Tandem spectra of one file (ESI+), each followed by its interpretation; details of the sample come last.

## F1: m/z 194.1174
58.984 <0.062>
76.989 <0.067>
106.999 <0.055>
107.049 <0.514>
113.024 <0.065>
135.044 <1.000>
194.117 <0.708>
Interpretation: The ion is C11H16NO2+. Elutes at 12.4 min.
Annotated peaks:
- 107.049: C7H7O+ loss of C4H9NO
- 135.044: C8H7O2+ loss of C3H9N
- 194.117: C11H16NO2+ (precursor)

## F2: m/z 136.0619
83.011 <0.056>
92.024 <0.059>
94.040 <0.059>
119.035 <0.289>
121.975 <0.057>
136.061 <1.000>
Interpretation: The ion is C5H6N5+. Likely class: Imidazopyrimidines. Elutes at 12.0 min.
Annotated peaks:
- 92.024: C4H2N3+ loss of CH4N2
- 94.040: C4H4N3+ loss of CH2N2
- 119.035: C5H3N4+ loss of NH3
- 136.061: C5H6N5+ (precursor)

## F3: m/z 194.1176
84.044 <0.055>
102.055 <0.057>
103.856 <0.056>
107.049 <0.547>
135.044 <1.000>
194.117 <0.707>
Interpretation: The ion is C11H16NO2+. Elutes at 12.6 min.
Annotated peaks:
- 84.044: C4H6NO+
- 102.055: C4H8NO2+ loss of C7H8
- 107.049: C7H7O+ loss of C4H9NO
- 135.044: C8H7O2+ loss of C3H9N
- 194.117: C11H16NO2+ (precursor)

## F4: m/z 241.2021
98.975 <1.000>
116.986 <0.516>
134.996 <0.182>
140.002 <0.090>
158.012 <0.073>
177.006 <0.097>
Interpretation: Unassigned. Elutes at 12.3 min.

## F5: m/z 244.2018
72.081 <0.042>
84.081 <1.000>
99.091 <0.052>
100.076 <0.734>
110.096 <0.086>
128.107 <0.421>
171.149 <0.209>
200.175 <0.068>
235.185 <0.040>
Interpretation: C12H26N3O2+; most likely C12H25N3O2 as [M+H]+. No structure assigned. Elutes at 11.7 min.
Chance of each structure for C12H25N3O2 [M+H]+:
- CC(=O)NCCCNCCCCNCCC=O (in silico) (0.15)
- not listed (0.85)
Annotated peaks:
- 72.081: C4H10N+
- 84.081: C5H10N+
- 99.091: C5H11N2+
- 100.076: C5H10NO+
- 110.096: C7H12N+
- 128.107: C7H14NO+
- 171.149: C9H19N2O+ loss of C3H7NO
- 200.175: C10H22N3O+ loss of C2H4O

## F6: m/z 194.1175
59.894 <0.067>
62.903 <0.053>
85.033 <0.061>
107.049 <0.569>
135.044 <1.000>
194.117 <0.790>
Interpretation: The ion is C11H16NO2+. Elutes at 11.7 min.
Annotated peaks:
- 107.049: C7H7O+ loss of C4H9NO
- 135.044: C8H7O2+ loss of C3H9N
- 194.117: C11H16NO2+ (precursor)

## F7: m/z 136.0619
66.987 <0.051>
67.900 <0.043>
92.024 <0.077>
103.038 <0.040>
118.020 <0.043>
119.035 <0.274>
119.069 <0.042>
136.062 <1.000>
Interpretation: The ion is C5H6N5+. Likely class: Imidazopyrimidines. Elutes at 12.1 min.
Annotated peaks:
- 92.024: C4H2N3+ loss of CH4N2
- 119.035: C5H3N4+ loss of NH3
- 136.062: C5H6N5+ (precursor)

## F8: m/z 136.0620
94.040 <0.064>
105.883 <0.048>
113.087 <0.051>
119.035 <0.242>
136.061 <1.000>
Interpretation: The ion is C5H6N5+. Likely class: Imidazopyrimidines. Elutes at 11.9 min.
Annotated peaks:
- 94.040: C4H4N3+ loss of CH2N2
- 119.035: C5H3N4+ loss of NH3
- 136.061: C5H6N5+ (precursor)

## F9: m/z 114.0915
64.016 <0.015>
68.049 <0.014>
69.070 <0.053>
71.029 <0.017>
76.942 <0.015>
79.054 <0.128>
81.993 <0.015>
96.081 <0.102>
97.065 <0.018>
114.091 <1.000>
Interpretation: The ion is C6H12NO+. Elutes at 11.7 min.
Annotated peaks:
- 68.049: C4H6N+ loss of C2H6O
- 69.070: C5H9+ loss of CH3NO
- 79.054: C6H7+ loss of H2O + NH3
- 96.081: C6H10N+ loss of H2O
- 97.065: C6H9O+ loss of NH3
- 114.091: C6H12NO+ (precursor)

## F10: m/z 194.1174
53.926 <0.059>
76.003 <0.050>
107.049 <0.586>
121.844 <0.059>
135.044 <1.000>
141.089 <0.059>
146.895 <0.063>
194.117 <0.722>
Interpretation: The ion is C11H16NO2+. Elutes at 12.3 min.
Annotated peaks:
- 107.049: C7H7O+ loss of C4H9NO
- 135.044: C8H7O2+ loss of C3H9N
- 194.117: C11H16NO2+ (precursor)

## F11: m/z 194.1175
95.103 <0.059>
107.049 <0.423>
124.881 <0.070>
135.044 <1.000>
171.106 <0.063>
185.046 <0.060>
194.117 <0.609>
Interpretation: The ion is C11H16NO2+. Elutes at 12.0 min.
Annotated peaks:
- 107.049: C7H7O+ loss of C4H9NO
- 135.044: C8H7O2+ loss of C3H9N
- 194.117: C11H16NO2+ (precursor)

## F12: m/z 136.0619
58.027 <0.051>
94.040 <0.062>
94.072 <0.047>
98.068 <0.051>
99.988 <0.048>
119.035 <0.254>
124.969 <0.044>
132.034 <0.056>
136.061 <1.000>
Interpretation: The ion is C5H6N5+. Likely class: Imidazopyrimidines. Elutes at 12.3 min.
Annotated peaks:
- 94.040: C4H4N3+ loss of CH2N2
- 119.035: C5H3N4+ loss of NH3
- 136.061: C5H6N5+ (precursor)

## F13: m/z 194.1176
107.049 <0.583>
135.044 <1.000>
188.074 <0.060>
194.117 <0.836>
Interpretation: The ion is C11H16NO2+. Elutes at 11.8 min.
Annotated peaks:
- 107.049: C7H7O+ loss of C4H9NO
- 135.044: C8H7O2+ loss of C3H9N
- 194.117: C11H16NO2+ (precursor)

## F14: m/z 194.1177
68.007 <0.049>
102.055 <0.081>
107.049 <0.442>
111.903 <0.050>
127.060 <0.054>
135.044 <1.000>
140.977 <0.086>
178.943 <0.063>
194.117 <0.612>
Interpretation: The ion is C11H16NO2+. Elutes at 11.9 min.
Annotated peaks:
- 102.055: C4H8NO2+ loss of C7H8
- 107.049: C7H7O+ loss of C4H9NO
- 135.044: C8H7O2+ loss of C3H9N
- 194.117: C11H16NO2+ (precursor)

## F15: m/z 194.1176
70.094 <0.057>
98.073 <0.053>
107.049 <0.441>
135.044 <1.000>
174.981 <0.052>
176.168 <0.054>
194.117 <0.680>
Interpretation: The ion is C11H16NO2+. Elutes at 12.6 min.
Annotated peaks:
- 107.049: C7H7O+ loss of C4H9NO
- 135.044: C8H7O2+ loss of C3H9N
- 194.117: C11H16NO2+ (precursor)

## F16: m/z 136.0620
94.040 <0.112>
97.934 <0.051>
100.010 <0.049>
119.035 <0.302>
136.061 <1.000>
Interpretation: The ion is C5H6N5+. Elutes at 11.8 min.
Annotated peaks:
- 94.040: C4H4N3+ loss of CH2N2
- 119.035: C5H3N4+ loss of NH3
- 136.061: C5H6N5+ (precursor)

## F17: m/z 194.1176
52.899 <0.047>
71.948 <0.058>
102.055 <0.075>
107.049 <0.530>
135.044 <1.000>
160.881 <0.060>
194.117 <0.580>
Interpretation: The ion is C11H16NO2+. Elutes at 12.2 min.
Annotated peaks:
- 102.055: C4H8NO2+ loss of C7H8
- 107.049: C7H7O+ loss of C4H9NO
- 135.044: C8H7O2+ loss of C3H9N
- 194.117: C11H16NO2+ (precursor)

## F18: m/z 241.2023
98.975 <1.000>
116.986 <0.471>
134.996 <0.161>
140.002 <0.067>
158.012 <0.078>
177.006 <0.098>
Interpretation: No annotation. Elutes at 12.1 min.

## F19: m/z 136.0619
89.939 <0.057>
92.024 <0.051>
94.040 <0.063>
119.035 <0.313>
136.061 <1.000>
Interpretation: The ion is C5H6N5+. Elutes at 12.5 min.
Annotated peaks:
- 92.024: C4H2N3+ loss of CH4N2
- 94.040: C4H4N3+ loss of CH2N2
- 119.035: C5H3N4+ loss of NH3
- 136.061: C5H6N5+ (precursor)

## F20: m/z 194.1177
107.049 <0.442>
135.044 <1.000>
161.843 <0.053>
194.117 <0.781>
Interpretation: The ion is C11H16NO2+. Elutes at 11.9 min.
Annotated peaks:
- 107.049: C7H7O+ loss of C4H9NO
- 135.044: C8H7O2+ loss of C3H9N
- 194.117: C11H16NO2+ (precursor)

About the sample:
MS platform: Thermo Fusion
Run type: standard
Method: positive ion mode
Material: metabolite standards
Title: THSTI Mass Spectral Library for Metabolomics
